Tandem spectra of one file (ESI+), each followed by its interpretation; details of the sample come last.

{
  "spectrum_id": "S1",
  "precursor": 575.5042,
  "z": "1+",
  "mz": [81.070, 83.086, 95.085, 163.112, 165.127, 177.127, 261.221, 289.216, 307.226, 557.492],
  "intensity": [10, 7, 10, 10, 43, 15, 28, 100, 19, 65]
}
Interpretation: Best ion formula, uncertain: C37H67O4+. It comes off at 699 s.
Peak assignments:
- 557.492: C37H65O3+
- 307.226: C19H31O3+
- 289.216: C19H29O2+
- 261.221: C18H29O+
- 177.127: C12H17O+
- 165.127: C11H17O+
- 163.112: C11H15O+
- 95.085: C7H11+
- 83.086: C6H11+
- 81.070: C6H9+

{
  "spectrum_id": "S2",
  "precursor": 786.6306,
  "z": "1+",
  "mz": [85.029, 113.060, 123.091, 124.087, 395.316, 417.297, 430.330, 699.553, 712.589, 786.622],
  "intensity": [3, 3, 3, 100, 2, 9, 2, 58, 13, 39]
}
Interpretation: No confident match or formula. It comes off at 707 s.

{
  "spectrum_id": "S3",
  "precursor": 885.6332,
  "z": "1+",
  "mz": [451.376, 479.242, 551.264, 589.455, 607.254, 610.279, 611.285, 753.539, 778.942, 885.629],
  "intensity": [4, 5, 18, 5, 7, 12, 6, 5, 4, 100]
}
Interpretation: Unknown. It comes off at 714 s.

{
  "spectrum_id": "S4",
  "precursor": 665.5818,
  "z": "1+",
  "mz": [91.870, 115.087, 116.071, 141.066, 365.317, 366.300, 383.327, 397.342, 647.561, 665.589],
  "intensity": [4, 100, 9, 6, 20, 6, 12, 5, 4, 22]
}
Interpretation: Ion C40H77N2O5+, likely [M+H]+ of C40H76N2O5; structure open. It comes off at 717 s.
Peak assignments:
- 665.589: precursor
- 397.342: C23H45N2O3+
- 383.327: C22H43N2O3+
- 366.300: C22H40NO3+
- 365.317: C22H41N2O2+
- 141.066: C6H9N2O2+
- 116.071: C5H10NO2+
- 115.087: C5H11N2O+
Possible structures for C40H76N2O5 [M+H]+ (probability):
- CCCCCCCCC=CCCCCCCCC(=O)OC(CCCCCCCCCCCCCC)CC(=O)NC(CCCN)C(=O)O (in silico) 18%
- CCCCCCCCC=CCCCCCCCC(=O)OC(CCCCCCCC)CCCCCCCC(=O)NC(CCCN)C(=O)O 9%
- not listed 73%

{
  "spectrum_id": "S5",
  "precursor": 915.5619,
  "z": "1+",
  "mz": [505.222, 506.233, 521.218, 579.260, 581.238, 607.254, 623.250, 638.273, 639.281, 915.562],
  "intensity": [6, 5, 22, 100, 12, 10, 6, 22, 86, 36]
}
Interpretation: Unassigned. It comes off at 727 s.

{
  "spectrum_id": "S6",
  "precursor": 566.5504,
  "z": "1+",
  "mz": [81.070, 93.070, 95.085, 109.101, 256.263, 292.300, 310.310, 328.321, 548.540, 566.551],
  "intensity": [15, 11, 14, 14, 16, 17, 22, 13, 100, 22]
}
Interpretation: Ion C36H72NO3+, likely [M+H]+ of C36H71NO3; structure open. Likely class: Sphingolipids. It comes off at 736 s.
Peak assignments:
- 566.551: precursor
- 548.540: C36H70NO2+
- 328.321: C20H42NO2+
- 310.310: C20H40NO+
- 292.300: C20H38N+
- 256.263: C16H34NO+
- 109.101: C8H13+
- 95.085: C7H11+
- 93.070: C7H9+
- 81.070: C6H9+

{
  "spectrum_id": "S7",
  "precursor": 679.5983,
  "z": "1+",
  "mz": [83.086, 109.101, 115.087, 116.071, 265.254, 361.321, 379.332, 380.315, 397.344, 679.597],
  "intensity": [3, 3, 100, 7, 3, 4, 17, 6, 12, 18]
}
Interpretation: Ion C41H79N2O5+, likely [M+H]+ of C41H78N2O5; structure open. Likely class: Carboxylic acids and derivatives. It comes off at 740 s.
Peak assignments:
- 679.597: precursor
- 397.344: C23H45N2O3+
- 380.315: C23H42NO3+
- 379.332: C23H43N2O2+
- 116.071: C5H10NO2+
- 115.087: C5H11N2O+
Possible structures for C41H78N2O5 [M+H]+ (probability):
- CCCCCCCCC=CCCCCCCCC(=O)OC(CCCCCCCCCCCCCCC)CC(=O)NC(CCCN)C(=O)O (in silico) 10%
- CCCCCCCCC=CCCCCCCCC(=O)OC(CCCCCCCCC)CCCCCCCC(=O)NC(CCCN)C(=O)O 10%
- not listed 80%

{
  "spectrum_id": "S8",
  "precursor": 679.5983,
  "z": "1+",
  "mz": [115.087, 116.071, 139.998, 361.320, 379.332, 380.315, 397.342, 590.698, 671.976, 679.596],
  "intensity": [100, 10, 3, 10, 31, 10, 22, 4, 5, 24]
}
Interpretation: Ion C41H79N2O5+, likely [M+H]+ of C41H78N2O5; structure open. Likely class: Carboxylic acids and derivatives. It comes off at 821 s.
Peak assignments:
- 679.596: precursor
- 397.342: C23H45N2O3+
- 380.315: C23H42NO3+
- 379.332: C23H43N2O2+
- 361.320: C23H41N2O+
- 116.071: C5H10NO2+
- 115.087: C5H11N2O+
Possible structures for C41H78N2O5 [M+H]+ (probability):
- CCCCCCCCC=CCCCCCCCC(=O)OC(CCCCCCCCCCCCCCC)CC(=O)NC(CCCN)C(=O)O (in silico) 10%
- CCCCCCCCC=CCCCCCCCC(=O)OC(CCCCCCCCC)CCCCCCCC(=O)NC(CCCN)C(=O)O 10%
- not listed 80%

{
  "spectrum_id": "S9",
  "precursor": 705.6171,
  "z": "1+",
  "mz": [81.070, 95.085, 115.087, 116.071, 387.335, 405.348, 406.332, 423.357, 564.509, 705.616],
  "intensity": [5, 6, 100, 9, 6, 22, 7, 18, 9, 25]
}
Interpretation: Ion C43H81N2O5+, likely [M+H]+ of C43H80N2O5; structure open. Likely class: Carboxylic acids and derivatives. It comes off at 824 s.
Peak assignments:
- 705.616: precursor
- 423.357: C25H47N2O3+
- 406.332: C25H44NO3+
- 405.348: C25H45N2O2+
- 116.071: C5H10NO2+
- 115.087: C5H11N2O+
- 95.085: C7H11+
- 81.070: C6H9+
Possible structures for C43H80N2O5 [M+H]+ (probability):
- CCCCCCCCC=CCCCCCCCC(=O)OC(CCCCCCCC=CCCCCCCCC)CC(=O)NC(CCCN)C(=O)O (in silico) 19%
- CCCCCCCCC=CCCCCCCCC(=O)OC(C=CCCCCCCCC)CCCCCCCCC(=O)NC(CCCN)C(=O)O 6%
- not listed 75%

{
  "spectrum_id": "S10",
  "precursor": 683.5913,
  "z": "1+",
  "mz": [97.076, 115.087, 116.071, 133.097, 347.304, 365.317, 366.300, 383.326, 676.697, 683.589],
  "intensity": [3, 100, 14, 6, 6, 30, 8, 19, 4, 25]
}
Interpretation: Ion C40H79N2O6+, likely [M+H]+ of C40H78N2O6; structure open. Likely class: Carboxylic acids and derivatives. It comes off at 825 s.
Peak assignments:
- 683.589: precursor
- 383.326: C22H43N2O3+
- 366.300: C22H40NO3+
- 365.317: C22H41N2O2+
- 133.097: C5H13N2O2+
- 116.071: C5H10NO2+
- 115.087: C5H11N2O+

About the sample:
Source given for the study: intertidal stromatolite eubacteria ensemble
Instrument: Q Exactive
Preparation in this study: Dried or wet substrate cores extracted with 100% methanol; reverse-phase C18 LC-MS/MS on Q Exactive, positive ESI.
Run details: method: C18 reverse phase, positive ESI, Q Exactive; extract: methanol (100%); material: stromatolite substrate core; setting: Lower of pool; time: day 2; core depth: bottom
Title: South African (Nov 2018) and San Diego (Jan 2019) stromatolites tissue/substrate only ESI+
